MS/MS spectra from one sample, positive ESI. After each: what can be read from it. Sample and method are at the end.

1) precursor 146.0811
146.081 100 precursor
142.069 2
128.071 4 C6H10NO2+
105.055 2 C4H9O3+
102.092 2 C5H12NO+
98.060 7 C5H8NO+
87.045 3 C4H7O2+
86.061 3 C4H8NO+
72.045 5 C3H6NO+
57.034 24 C3H5O+
56.050 7 C3H6N+
Interpretation: Composition C6H12NO3+; not identified further. RT = 3.0 min

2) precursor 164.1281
164.128 100 precursor
147.089 2
146.081 4
120.102 11 C5H14NO2+
119.975 3
118.968 1
116.952 2
116.071 6 C5H10NO2+
106.087 2 C4H12NO2+
104.071 20 C4H10NO2+
102.092 5 C5H12NO+
86.061 7 C4H8NO+
73.029 2 C3H5O2+
68.050 1 C4H6N+
58.066 2 C3H8N+
57.034 1 C3H5O+
56.050 4 C3H6N+
55.935 1
Interpretation: Composition C7H18NO3+; not identified further. RT = 3.0 min

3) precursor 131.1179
131.118 100 precursor
126.106 2
125.962 4
114.055 15
113.071 46
107.951 3
90.092 16 C4H12NO+
90.056 57
89.940 7
84.960 4
75.027 4
73.065 27 C4H9O+
73.029 16
72.081 3
72.045 69 C3H6NO+
71.930 3
71.061 58 C3H7N2+
64.979 3
59.061 54 C2H7N2+
56.905 2
55.055 14 C4H7+
51.937 2
Interpretation: Likely formula C6H14N2O ([M+H]+, ion C6H15N2O+). RT = 3.2 min.
Ranked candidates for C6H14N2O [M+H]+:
N-acetylputrescine, CC(=O)NCCCCN, p=4%
N'-ethyl-N-hydroxybutanimidamide, CCCC(=NCC)NO, p=4%
N-hydroxy-N'-methylpentanimidamide, CCCCC(=NC)NO, p=4%
other, p=88%

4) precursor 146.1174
146.118 100 precursor
130.890 2
130.069 3
128.107 14 C7H14NO+
128.090 6
128.082 8
128.071 6
111.055 3
104.071 13 C4H10NO2+
101.060 59 C5H9O2+
100.076 3 C5H10NO+
88.048 8
87.064 15
87.045 43 C4H7O2+
86.061 34 C4H8NO+
84.081 12 C5H10N+
83.050 8 C5H7O+
82.066 6 C5H8N+
66.990 3
60.056 11
59.061 4
58.901 3
58.066 3 C3H8N+
57.034 11 C3H5O+
55.055 14 C4H7+
Interpretation: Composition C7H16NO2+; not identified further. RT = 3.2 min

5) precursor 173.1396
173.140 52 precursor
156.113 47 C7H14N3O+
155.029 6
150.014 22
149.961 3
149.940 11
132.066 4
132.004 8
131.951 6
131.930 8
130.134 41 C6H16N3+
130.025 2
128.951 6
128.071 1
122.020 8
115.087 100 C5H11N2O+
113.964 3
113.941 2
113.108 9 C6H13N2+
109.102 5
99.004 2
98.061 3
90.904 3
86.061 3
73.040 5 C2H5N2O+
72.081 18 C4H10N+
67.055 3
59.061 6 C2H7N2+
Interpretation: Likely formula C7H16N4O ([M+H]+, ion C7H17N4O+). RT = 3.3 min

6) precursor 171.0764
171.076 100 precursor
162.037 3
153.091 3
149.012 2
148.026 2
148.019 1
131.002 1
130.050 67 C5H8NO3+
130.017 7
130.008 2
126.026 3
125.071 2
112.007 2
107.086 2
97.065 2
97.029 1
96.016 1
95.086 1
93.070 2
91.099 2
89.072 27 C3H9N2O+
88.953 3
84.045 54 C4H6NO+
83.086 5 C6H11+
72.045 15 C3H6NO+
69.070 4 C5H9+
Interpretation: Composition C7H11N2O3+; not identified further. Class: Carboxylic acids and derivatives. RT = 3.3 min

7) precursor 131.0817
131.082 100 precursor
125.961 2
114.055 14 C5H8NO2+
113.071 14 C5H9N2O+
107.951 5
93.037 5
90.092 3
90.055 51 C3H8NO2+
89.940 6
85.077 19
79.046 2
75.027 4
73.065 2
73.029 2 C3H5O2+
72.045 16 C3H6NO+
71.930 2
71.061 14 C3H7N2+
59.061 5 C2H7N2+
56.965 5
Interpretation: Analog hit: 3-Guanidinopropionic acid | N=C(N)NCCC(=O)O | [M+H]+ | delta -0.9952 | +CH -N. So [M+H]+ of C5H10N2O2. Treat the relationship as a lead only. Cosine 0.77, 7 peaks. RT = 3.3 min

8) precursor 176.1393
176.139 2 precursor
159.051 3
158.129 2
158.003 11
149.012 2
147.031 1
139.963 1
132.970 1
130.017 2
125.003 17
118.087 100 C5H12NO2+
116.046 7
111.020 1
106.992 13
99.019 1
97.008 2
78.998 1
61.040 4
Interpretation: Composition C7H18N3O2+; not identified further. This ion alone may not settle the call. RT = 3.4 min

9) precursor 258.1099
258.110 41 precursor
234.990 2
234.952 4
223.080 1
199.037 1
184.074 9 C5H15NO4P+
125.000 12 C2H6O4P+
104.107 100 C5H14NO+
103.087 1
86.097 5 C5H12N+
86.080 3
85.076 2
60.081 2 C3H10N+
Interpretation: Glycero-3-phosphocholine, C8H20NO6P, [M+H]+, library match (level 2). SMILES C(COP(=O)([O-])OCC(O)CO)[N+](C)(C)C Stereochemistry is not determined. Belongs to Lipids and lipid-like molecules / Glycerophospholipids. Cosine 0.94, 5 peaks. RT = 3.4 min

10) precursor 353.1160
334.405 2
221.280 2
216.185 1
190.188 2
177.062 68 C4H9N4O4+
134.056 63 C3H8N3O3+
117.030 19 C3H5N2O3+
91.051 3
74.024 9 C2H4NO2+
61.040 100
Interpretation: Composition C8H17N8O8+; not identified further. Class: Carboxylic acids and derivatives. RT = 3.6 min

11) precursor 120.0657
120.066 100 precursor
103.063 12
102.055 9 C4H8NO2+
97.029 6
88.023 16
68.981 4
61.048 52
61.042 9
60.045 58 C2H6NO+
59.074 7
58.956 5
58.066 85 C3H8N+
Interpretation: Likely formula C4H9NO3 ([M+H]+, ion C4H10NO3+). RT = 3.6 min.
Ranked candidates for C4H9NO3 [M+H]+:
.gamma.-Amino-.beta.-hydroxybutyric acid, NCC(O)CC(=O)O, p=22%
2-hydroxy-N,N-dimethyl-2-oxoethanamine oxide, C[N+](C)([O-])CC(=O)O (in silico), p=7%
pyrrolidine-2,3,4-triol, OC1CNC(O)C1O, p=7%
other, p=64%

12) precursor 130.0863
130.086 46 precursor
123.040 2
118.035 7
117.051 5
101.049 2
100.025 3
97.008 3
89.040 30
84.081 100 C5H10N+
80.035 40
71.030 2
60.045 17 C2H6NO+
Interpretation: Likely formula C6H11NO2 ([M+H]+, ion C6H12NO2+). Class: Carboxylic acids and derivatives. RT = 3.6 min.
Ranked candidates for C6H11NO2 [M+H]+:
Pipecolic acid, O=C(O)C1CCCCN1, p=8%
cycloleucine, NC1(C(=O)O)CCCC1, p=7%
2-(butylideneamino)acetic acid, CCCC=NCC(=O)O, p=6%
N-Methyl-L-proline, CN1CCCC1C(=O)O, p=3%
other, p=76%

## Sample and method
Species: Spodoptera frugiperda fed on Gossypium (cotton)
Instrument: Q Exactive
Preparation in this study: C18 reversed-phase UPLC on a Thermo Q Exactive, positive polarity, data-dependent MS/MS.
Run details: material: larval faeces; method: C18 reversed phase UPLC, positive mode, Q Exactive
Title: Massive Cotton pos gutcontent faeces
